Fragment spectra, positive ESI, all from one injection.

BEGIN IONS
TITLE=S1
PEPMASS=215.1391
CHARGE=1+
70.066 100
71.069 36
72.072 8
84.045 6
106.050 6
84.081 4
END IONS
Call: C10H19N2O3+; most likely C10H18N2O3 as [M+H]+. No structure assigned. Likely class: Carboxylic acids and derivatives. Estimated probability 0.91. It comes off at 1.9 min.
Peaks:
70.066 = C4H8N+
84.045 = C4H6NO+
84.081 = C5H10N+
106.050 = C3H8NO3+
Ranked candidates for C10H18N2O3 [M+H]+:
H-Pro-Val-OH, CC(C)C(NC(=O)C1CCCN1)C(=O)O (0.12)
none of these (0.88)

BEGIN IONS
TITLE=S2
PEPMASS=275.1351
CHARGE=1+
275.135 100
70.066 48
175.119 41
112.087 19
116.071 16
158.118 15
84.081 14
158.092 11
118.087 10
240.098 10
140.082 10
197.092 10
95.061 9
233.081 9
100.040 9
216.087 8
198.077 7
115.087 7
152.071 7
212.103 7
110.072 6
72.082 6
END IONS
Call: Formula C10H18N4O5, ion [M+H]+. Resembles 5-carbamimidamido-2-(3-carboxypropanoylamino)pentanoic acid (N=C(N)NCCCC(NC(=O)CCC(=O)O)C(=O)O) but not peak for peak; possibly an isomer. Compound class: Organic acids and derivatives / Carboxylic acids and derivatives. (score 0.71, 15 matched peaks). It comes off at 1.7 min.
Peaks:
70.066 = C4H8N+
95.061 = C5H7N2+
112.087 = C5H10N3+
116.071 = C5H10NO2+
140.082 = C6H10N3O+
158.092 = C6H12N3O2+
175.119 = C6H15N4O2+
197.092 = C9H13N2O3+ loss of CH6N2O2
198.077 = C9H12NO4+ loss of CH7N3O
212.103 = C9H14N3O3+ loss of CH5NO2
216.087 = C9H14NO5+ loss of CH5N3
240.098 = C10H14N3O4+ loss of H2O + NH3
275.135 = C10H19N4O5+ (precursor)

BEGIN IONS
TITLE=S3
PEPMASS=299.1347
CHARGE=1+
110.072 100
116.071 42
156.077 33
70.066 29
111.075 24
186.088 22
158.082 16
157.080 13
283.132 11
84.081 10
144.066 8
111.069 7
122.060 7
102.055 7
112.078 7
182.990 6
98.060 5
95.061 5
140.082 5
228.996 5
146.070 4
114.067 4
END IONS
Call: C12H19N4O5+; most likely C12H18N4O5 as [M+H]+. No structure assigned. Estimated probability 0.94. It comes off at 1.5 min.
Peaks:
70.066 = C4H8N+
84.081 = C5H10N+
95.061 = C5H7N2+
98.060 = C5H8NO+
102.055 = C4H8NO2+
110.072 = C5H8N3+
114.067 = C4H8N3O+
116.071 = C5H10NO2+
122.060 = C7H8NO+
140.082 = C6H10N3O+
144.066 = C6H10NO3+
156.077 = C6H10N3O2+
158.082 = C7H12NO3+
186.088 = C7H12N3O3+
Ranked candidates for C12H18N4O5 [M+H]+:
CC(NCCC(=O)NC(Cc1cnc[nH]1)C(=O)O)C(=O)O (0.15)
none of these (0.85)

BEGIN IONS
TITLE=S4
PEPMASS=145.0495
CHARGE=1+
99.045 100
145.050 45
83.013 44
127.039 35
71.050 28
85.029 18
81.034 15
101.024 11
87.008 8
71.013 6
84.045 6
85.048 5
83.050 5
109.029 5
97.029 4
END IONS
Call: Ion formula C6H9O4+; adduct and structure open. Estimated probability 1.00. It comes off at 1.8 min.
Peaks:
71.013 = C3H3O2+ loss of C3H6O2
71.050 = C4H7O+ loss of C2H2O3
81.034 = C5H5O+ loss of CH2O2 + H2O
83.013 = C4H3O2+ loss of C2H6O2
83.050 = C5H7O+ loss of CH2O3
85.029 = C4H5O2+ loss of C2H4O2
87.008 = C3H3O3+ loss of C3H6O
97.029 = C5H5O2+ loss of CH4O2
99.045 = C5H7O2+ loss of CH2O2
101.024 = C4H5O3+ loss of C2H4O
109.029 = C6H5O2+ loss of 2 H2O
127.039 = C6H7O3+ loss of H2O
145.050 = C6H9O4+ (precursor)

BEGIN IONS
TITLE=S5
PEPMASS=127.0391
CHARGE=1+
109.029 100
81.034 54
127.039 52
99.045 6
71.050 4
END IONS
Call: Ion formula C6H7O3+; adduct and structure open. Estimated probability 1.00. It comes off at 2.1 min.
Peaks:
71.050 = C4H7O+ loss of C2O2
81.034 = C5H5O+ loss of CH2O2
99.045 = C5H7O2+ loss of CO
109.029 = C6H5O2+ loss of H2O
127.039 = C6H7O3+ (precursor)

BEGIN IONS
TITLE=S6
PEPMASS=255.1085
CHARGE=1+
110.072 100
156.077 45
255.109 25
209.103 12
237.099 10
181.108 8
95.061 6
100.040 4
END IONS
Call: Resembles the [M+H]+ spectrum of N-Acetylhistidine (CC(=O)NC(Cc1cnc[nH]1)C(=O)O, m/z 198.0873); the precursor differs by +C2H3NO. That gives C10H14N4O4 ([M+H]+). The link is tentative. It comes off at 1.2 min.
Peaks:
95.061 = C5H7N2+
100.040 = C4H6NO2+
110.072 = C5H8N3+
156.077 = C6H10N3O2+ loss of C4H5NO2
209.103 = C9H13N4O2+ loss of CH2O2
237.099 = C10H13N4O3+ loss of H2O
255.109 = C10H15N4O4+ (precursor)

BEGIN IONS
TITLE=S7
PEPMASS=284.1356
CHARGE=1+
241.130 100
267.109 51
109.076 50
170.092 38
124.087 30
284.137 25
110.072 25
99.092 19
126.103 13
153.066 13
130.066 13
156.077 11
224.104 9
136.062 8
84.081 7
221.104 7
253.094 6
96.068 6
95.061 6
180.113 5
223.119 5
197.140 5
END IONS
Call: C11H18N5O4+; most likely C11H17N5O4 as [M+H]+. No structure assigned. Likely class: Carboxylic acids and derivatives. Estimated probability 0.97. It comes off at 1.4 min.
Peaks:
84.081 = C5H10N+
95.061 = C5H7N2+
99.092 = C5H11N2+
109.076 = C6H9N2+
110.072 = C5H8N3+
124.087 = C6H10N3+
126.103 = C6H12N3+
130.066 = C9H8N+
153.066 = C7H9N2O2+
156.077 = C6H10N3O2+
170.092 = C7H12N3O2+
180.113 = C9H14N3O+
197.140 = C9H17N4O+ loss of C2HNO3
221.104 = C10H13N4O2+ loss of CH5NO2
223.119 = C10H15N4O2+ loss of CH3NO2
224.104 = C10H14N3O3+ loss of CH4N2O
241.130 = C10H17N4O3+ loss of HNCO
253.094 = C10H13N4O4+ loss of CH5N
267.109 = C11H15N4O4+ loss of NH3
284.137 = C11H18N5O4+ (precursor)
Ranked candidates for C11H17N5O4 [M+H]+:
Cn1cncc1CC(NC(=O)CCNC(N)=O)C(=O)O (in silico) (0.20)
none of these (0.80)

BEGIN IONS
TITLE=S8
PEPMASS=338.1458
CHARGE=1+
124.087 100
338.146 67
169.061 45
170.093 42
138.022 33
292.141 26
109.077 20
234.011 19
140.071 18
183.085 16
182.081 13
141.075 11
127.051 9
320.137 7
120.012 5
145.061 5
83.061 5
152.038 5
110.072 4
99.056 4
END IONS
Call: C14H20N5O5+; most likely C14H19N5O5 as [M+H]+. No structure assigned. Estimated probability 0.77. It comes off at 2.1 min.
Peaks:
83.061 = C4H7N2+
99.056 = C4H7N2O+
109.077 = C6H9N2+
110.072 = C5H8N3+
124.087 = C6H10N3+
127.051 = C5H7N2O2+
140.071 = C7H10NO2+
145.061 = C5H9N2O3+
169.061 = C7H9N2O3+
170.093 = C7H12N3O2+
182.081 = C9H12NO3+
292.141 = C13H18N5O3+ loss of CH2O2
320.137 = C14H18N5O4+ loss of H2O
338.146 = C14H20N5O5+ (precursor)

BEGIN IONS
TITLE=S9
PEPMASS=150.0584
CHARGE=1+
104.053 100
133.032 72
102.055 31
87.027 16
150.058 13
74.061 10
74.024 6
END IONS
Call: [M+H]+, C5H11NO2S, CSCCC(N)C(=O)O, Methionine [level 2]. Compound class: Carboxylic acids and derivatives. It comes off at 1.4 min.
Peaks:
74.024 = C2H4NO2+ loss of C3H8S
74.061 = C3H8NO+ loss of C2H4OS
87.027 = C4H7S+ loss of CH5NO2
102.055 = C4H8NO2+ loss of CH4S
104.053 = C4H10NS+ loss of CH2O2
133.032 = C5H9O2S+ loss of NH3
150.058 = C5H12NO2S+ (precursor)

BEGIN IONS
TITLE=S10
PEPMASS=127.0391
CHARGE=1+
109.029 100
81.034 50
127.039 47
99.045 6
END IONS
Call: Ion formula C6H7O3+; adduct and structure open. Estimated probability 1.00. It comes off at 1.7 min.
Peaks:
81.034 = C5H5O+ loss of CH2O2
99.045 = C5H7O2+ loss of CO
109.029 = C6H5O2+ loss of H2O
127.039 = C6H7O3+ (precursor)

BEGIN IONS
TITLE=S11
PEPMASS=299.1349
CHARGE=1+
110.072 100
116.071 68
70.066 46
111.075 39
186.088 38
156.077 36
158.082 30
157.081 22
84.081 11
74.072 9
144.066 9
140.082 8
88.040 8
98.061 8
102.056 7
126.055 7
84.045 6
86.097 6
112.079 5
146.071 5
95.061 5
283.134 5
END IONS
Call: C12H19N4O5+; most likely C12H18N4O5 as [M+H]+. No structure assigned. Estimated probability 0.94. It comes off at 1.5 min.
Peaks:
70.066 = C4H8N+
84.045 = C4H6NO+
84.081 = C5H10N+
86.097 = C5H12N+
88.040 = C3H6NO2+
95.061 = C5H7N2+
98.061 = C5H8NO+
102.056 = C4H8NO2+
110.072 = C5H8N3+
116.071 = C5H10NO2+
126.055 = C6H8NO2+
140.082 = C6H10N3O+
144.066 = C6H10NO3+
146.071 = C8H8N3+
156.077 = C6H10N3O2+
158.082 = C7H12NO3+
186.088 = C7H12N3O3+
Ranked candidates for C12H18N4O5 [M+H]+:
CC(NCCC(=O)NC(Cc1cnc[nH]1)C(=O)O)C(=O)O (0.15)
none of these (0.85)

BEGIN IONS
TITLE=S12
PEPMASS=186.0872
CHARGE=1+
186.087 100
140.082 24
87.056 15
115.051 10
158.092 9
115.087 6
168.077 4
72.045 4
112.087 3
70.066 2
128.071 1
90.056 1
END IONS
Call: Ion formula C7H12N3O3+; adduct and structure open. Estimated probability 0.98. It comes off at 1.3 min.
Peaks:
70.066 = C4H8N+
72.045 = C3H6NO+
87.056 = C3H7N2O+ loss of C4H5NO2
90.056 = C3H8NO2+ loss of C4H4N2O
112.087 = C5H10N3+ loss of C2H2O3
115.051 = C4H7N2O2+ loss of C3H5NO
115.087 = C5H11N2O+ loss of C2HNO2
128.071 = C6H10NO2+ loss of CH2N2O
140.082 = C6H10N3O+ loss of CH2O2
158.092 = C6H12N3O2+ loss of CO
168.077 = C7H10N3O2+ loss of H2O
186.087 = C7H12N3O3+ (precursor)

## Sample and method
MS platform: Q Exactive
Run type: medium control
Extract: PBS
Medium: SY
Project: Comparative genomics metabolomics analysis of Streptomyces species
